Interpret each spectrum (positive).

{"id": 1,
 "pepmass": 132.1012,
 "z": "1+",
 "peakList": {"132.1013": [100, "C6H14NO2+ precursor"], "86.0960": [98, "C5H12N+ loss of CH2O2"], "90.0554": 4, "91.0371": 3}}
Assignment: C6H14NO2+; most likely C6H13NO2 as [M+H]+. No structure assigned. Class: Carboxylic acids and derivatives. Observed at 0.4 min.
Ranked candidates for C6H13NO2 [M+H]+: 0.25 Leucine, CC(C)CC(N)C(=O)O | 0.04 2-(propylamino)propanoic acid, CCCNC(C)C(=O)O | 0.04 2-(propan-2-ylamino)propanoic acid, CC(C)NC(C)C(=O)O | 0.67 not listed

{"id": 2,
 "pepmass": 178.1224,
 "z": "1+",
 "peakList": {"178.1238": [100, "C11H16NO+ precursor"], "119.0503": [19, "C8H7O+ loss of C3H9N"], "91.0531": [10, "C7H7+ loss of C4H9NO"], "158.9663": 6, "156.9743": 5, "101.0007": 4, "148.9933": 4, "114.0906": [3, "C6H12NO+ loss of C5H4"], "130.9999": 3, "149.0187": 3}}
Assignment: C11H16NO+; most likely C11H15NO as [M+H]+. No structure assigned. Observed at 1.6 min.

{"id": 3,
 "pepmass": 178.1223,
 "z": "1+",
 "peakList": {"178.1229": [100, "C11H16NO+ precursor"], "119.0490": [32, "C8H7O+ loss of C3H9N"], "167.0213": 4, "174.9823": 4, "161.0542": 4, "160.0890": 3, "166.0577": 3, "152.9988": 3, "150.9736": 3, "141.0889": 2, "131.0000": 2, "175.9671": 2, "132.0033": 2, "149.0101": 2}}
Assignment: The ion is C11H16NO+. Observed at 1.7 min.

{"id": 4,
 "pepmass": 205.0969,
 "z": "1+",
 "peakList": {"188.0701": [100, "C11H10NO2+ loss of NH3"], "205.0968": [31, "C11H13N2O2+ precursor"], "146.0600": [22, "C9H8NO+ loss of C2H5NO"], "189.0744": 8, "118.0653": [6, "C8H8N+ loss of C3H5NO2"], "159.0918": [4, "C10H11N2+ loss of CH2O2"], "144.0798": [4, "C10H10N+ loss of CH3NO2"], "170.0584": 4}}
Assignment: [M+H]+ of Tryptophan (C11H12N2O2); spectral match. NC(Cc1c[nH]c2ccccc12)C(=O)O The spectrum does not separate it from O=C(O)CNCc1c[nH]c2ccccc12. Belongs to Indoles and derivatives. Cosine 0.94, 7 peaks. Observed at 1.8 min.

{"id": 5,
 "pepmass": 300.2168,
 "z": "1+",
 "peakList": {"300.2167": [100, "C16H30NO4+ precursor"], "128.0703": [30, "C6H10NO2+ loss of C10H20O2"], "188.0907": [22, "C8H14NO4+ loss of C8H16"], "142.0852": [12, "C7H12NO2+ loss of C9H18O2"], "254.2113": [6, "C15H28NO2+ loss of CH2O2"], "189.0943": 3, "100.0766": [2, "C5H10NO+"], "129.0727": 2}}
Assignment: C16H30NO4+; most likely C16H29NO4 as [M+H]+. No structure assigned. Class: Carboxylic acids and derivatives. Observed at 2.7 min.
Ranked candidates for C16H29NO4 [M+H]+: 0.22 4-(2-ethylhexoxy)-4-oxo-2-pyrrolidin-1-ylbutanoic acid, CCCCC(CC)COC(=O)CC(C(=O)O)N1CCCC1 | 0.08 CCCCC(CC)COC(=O)CCN1CCCC1C(=O)O (in silico) | 0.70 not listed

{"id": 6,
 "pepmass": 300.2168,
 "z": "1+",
 "peakList": {"300.2166": [100, "C16H30NO4+ precursor"], "128.0702": [34, "C6H10NO2+ loss of C10H20O2"], "188.0921": [18, "C8H14NO4+ loss of C8H16"], "142.0863": [11, "C7H12NO2+ loss of C9H18O2"], "254.2124": [6, "C15H28NO2+ loss of CH2O2"], "189.0928": 2, "100.0746": [2, "C5H10NO+"], "129.0745": 2}}
Assignment: C16H30NO4+; most likely C16H29NO4 as [M+H]+. No structure assigned. Class: Carboxylic acids and derivatives. Observed at 2.7 min.
Ranked candidates for C16H29NO4 [M+H]+: 0.22 4-(2-ethylhexoxy)-4-oxo-2-pyrrolidin-1-ylbutanoic acid, CCCCC(CC)COC(=O)CC(C(=O)O)N1CCCC1 | 0.08 CCCCC(CC)COC(=O)CCN1CCCC1C(=O)O (in silico) | 0.70 not listed

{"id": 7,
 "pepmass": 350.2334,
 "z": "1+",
 "peakList": {"350.2314": [100, "C20H32NO4+ precursor"], "238.1063": [28, "C12H16NO4+ loss of C8H16"], "192.1015": [24, "C11H14NO2+ loss of C9H18O2"], "178.0858": [17, "C10H12NO2+ loss of C10H20O2"], "132.0796": [17, "C9H10N+"], "304.2312": 12, "120.0827": 4, "130.0631": 4, "174.0882": 4, "239.1162": 4, "312.9636": 3, "209.9972": 3, "226.2427": 3, "238.9871": 3}}
Assignment: C20H32NO4+; most likely C20H31NO4 as [M+H]+. No structure assigned. Class: Carboxylic acids and derivatives. Observed at 3.0 min.
Ranked candidates for C20H31NO4 [M+H]+: 0.16 CCCCC(CC)COC(=O)CCNC(Cc1ccccc1)C(=O)O (in silico) | 0.84 not listed

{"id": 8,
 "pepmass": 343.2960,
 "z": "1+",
 "peakList": {"240.2320": [100, "C15H30NO+ loss of C4H9NO2"], "343.2958": [26, "C19H39N2O3+ precursor"], "241.2348": 12, "303.1261": 6, "240.1439": 4, "251.0341": 4, "85.1013": [4, "C6H13+"], "323.8791": 4, "85.0290": 4, "303.0334": 3}}
Assignment: The ion is C19H39N2O3+. Class: Carboxylic acids and derivatives. Observed at 3.1 min.

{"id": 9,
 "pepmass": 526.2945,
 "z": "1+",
 "peakList": {"526.2923": [100, "C27H45NO7P+ precursor"], "385.2735": [35, "C25H37O3+ loss of C2H8NO4P"], "386.2817": [12, "C21H41NO3P+ loss of C6H4O4"], "508.2778": 7, "524.2811": 6, "481.2200": 6, "509.2828": 6, "131.0874": 5, "173.1012": 4, "355.2884": 4, "119.0874": 4, "232.8818": 3, "479.4880": 3, "216.0691": 3}}
Assignment: [M+H]+ of LPE 22:6, C27H44NO7P (rule-based lipid annotation). Double-bond position and branching are not determined. Observed at 4.1 min.

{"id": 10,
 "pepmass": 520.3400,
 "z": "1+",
 "peakList": {"520.3392": [100, "C26H51NO7P+ precursor"], "184.0732": [62, "C5H15NO4P+"], "104.1060": [13, "C5H14NO+"], "502.3294": [4, "C26H49NO6P+ loss of H2O"], "124.9982": 4, "185.0759": 3}}
Assignment: Fragments are those of a lysophosphatidylcholine. Mass fits LPC 18:2, C26H50NO7P, as [M+H]+. Double-bond position and branching are not determined. Observed at 4.1 min.

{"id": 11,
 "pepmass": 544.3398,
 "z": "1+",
 "peakList": {"544.3404": [100, "C28H51NO7P+ precursor"], "184.0731": [71, "C5H15NO4P+"], "542.3203": 53, "483.2495": 30, "104.1067": [29, "C5H14NO+"], "484.2520": 9, "86.0962": [6, "C5H12N+"], "526.3245": 4, "185.0762": 4, "125.0007": [4, "C2H6O4P+"], "146.9796": 3, "337.2728": [3, "C21H37O3+"], "361.2740": 2, "526.4911": 2}}
Assignment: [M+H]+ of LPC 20:4, C28H50NO7P. Observed at 4.1 min.

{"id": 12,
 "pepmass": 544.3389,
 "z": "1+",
 "peakList": {"544.3391": [100, "C28H51NO7P+ precursor"], "184.0733": [83, "C5H15NO4P+"], "104.1065": [31, "C5H14NO+"], "542.3220": 22, "483.2496": 13, "124.9989": [13, "C2H6O4P+"], "185.0766": 6, "86.0964": [6, "C5H12N+"], "484.2520": 4, "258.1088": [4, "C8H21NO6P+"], "526.3309": [4, "C28H49NO6P+ loss of H2O"]}}
Assignment: Level 3: LPC 20:4 | C28H50NO7P | [M+H]+. The chain is known only by its carbons and double bonds. Observed at 4.2 min.

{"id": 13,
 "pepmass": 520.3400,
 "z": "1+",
 "peakList": {"520.3398": [100, "C26H51NO7P+ precursor"], "184.0727": [44, "C5H15NO4P+"], "104.1070": [12, "C5H14NO+"], "124.9992": [3, "C2H6O4P+"], "502.3255": [3, "C26H49NO6P+ loss of H2O"], "185.0767": 2, "337.2753": [2, "C21H37O3+ loss of C5H14NO4P"]}}
Assignment: Lipid: LPC 18:2 (C26H50NO7P, [M+H]+). Observed at 4.2 min.

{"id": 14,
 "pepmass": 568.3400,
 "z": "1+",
 "peakList": {"184.0734": [100, "C5H15NO4P+"], "568.3387": [100, "C30H51NO7P+ precursor"], "104.1063": [38, "C5H14NO+"], "566.3212": 11, "507.2506": 9, "124.9987": [9, "C2H6O4P+"], "86.0956": [5, "C5H12N+"], "550.3290": 4, "185.0750": 3, "258.1107": 3}}
Assignment: lysophosphatidylcholine; LPC 22:6; C30H50NO7P; [M+H]+. Observed at 4.2 min.

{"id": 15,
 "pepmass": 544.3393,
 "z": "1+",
 "peakList": {"544.3391": [100, "C28H51NO7P+ precursor"], "184.0724": [47, "C5H15NO4P+"], "542.3244": 17, "104.1057": [15, "C5H14NO+"], "483.2494": 5, "185.0791": 4, "526.3304": [3, "C28H49NO6P+ loss of H2O"], "124.9985": [2, "C2H6O4P+"], "86.0946": 2, "507.4881": 2, "105.1075": 2}}
Assignment: Level 3: LPC 20:4 | C28H50NO7P | [M+H]+. Observed at 4.2 min.

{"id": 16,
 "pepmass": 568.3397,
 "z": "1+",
 "peakList": {"568.3378": [100, "C30H51NO7P+ precursor"], "184.0728": [77, "C5H15NO4P+"], "104.1067": [31, "C5H14NO+"], "566.3260": 8, "124.9980": 7, "507.2452": 6, "550.3270": [5, "C30H49NO6P+ loss of H2O"], "258.1061": 3, "551.3336": 3}}
Assignment: Level 3: LPC 22:6 | C30H50NO7P | [M+H]+. Double-bond position and branching are not determined. Observed at 4.2 min.

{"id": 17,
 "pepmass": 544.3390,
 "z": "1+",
 "peakList": {"544.3403": [100, "C28H51NO7P+ precursor"], "184.0728": [48, "C5H15NO4P+"], "542.3251": 17, "104.1057": [10, "C5H14NO+"], "483.2453": 6, "86.0965": [4, "C5H12N+"], "498.4919": 4, "507.5093": 3, "124.9976": 2, "185.0760": 2, "184.0398": [2, "C11H6NO2+"], "95.0111": 2, "166.0707": 2}}
Assignment: [M+H]+ of LPC 20:4, C28H50NO7P (rule-based lipid annotation). Observed at 4.2 min.

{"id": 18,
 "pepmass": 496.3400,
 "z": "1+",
 "peakList": {"184.0732": [100, "C5H15NO4P+"], "496.3399": [72, "C24H51NO7P+ precursor"], "185.0753": 5, "124.9983": 4}}
Assignment: The ion is C24H51NO7P+. Class: Glycerophospholipids. Observed at 4.3 min.

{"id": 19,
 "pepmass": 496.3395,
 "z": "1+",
 "peakList": {"184.0731": [100, "C5H15NO4P+"], "496.3396": [80, "C24H51NO7P+ precursor"], "125.0005": [6, "C2H6O4P+"], "185.0767": 5}}
Assignment: Level 3: LPC 16:0 | C24H50NO7P | [M+H]+. Observed at 4.3 min.

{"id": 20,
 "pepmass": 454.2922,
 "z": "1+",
 "peakList": {"313.2735": [100, "C19H37O3+ loss of C2H8NO4P"], "454.2928": [73, "C21H45NO7P+ precursor"], "314.2736": 14, "436.2862": 12, "393.2417": [10, "C19H38O6P+ loss of C2H7NO"], "404.1825": 6, "300.1711": 5, "198.0571": 5, "313.0144": 4, "374.8693": 4, "377.0649": 4, "331.2156": 3, "436.1523": 3, "216.0575": 3}}
Assignment: LPE 16:0, C21H44NO7P, [M+H]+; lysophosphatidylethanolamine by its class-specific fragments. Branching and the place of the chain on the backbone are not determined. Observed at 4.4 min.

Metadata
Organism or sample type: Mus musculus
MS platform: Bruker impact HD (Q-TOF)
Preparation in this study: Tissue and biofluid extracts analysed by LC-MS/MS on a Bruker impact HD Q-TOF.
Time: embryonic day 17.5
Study: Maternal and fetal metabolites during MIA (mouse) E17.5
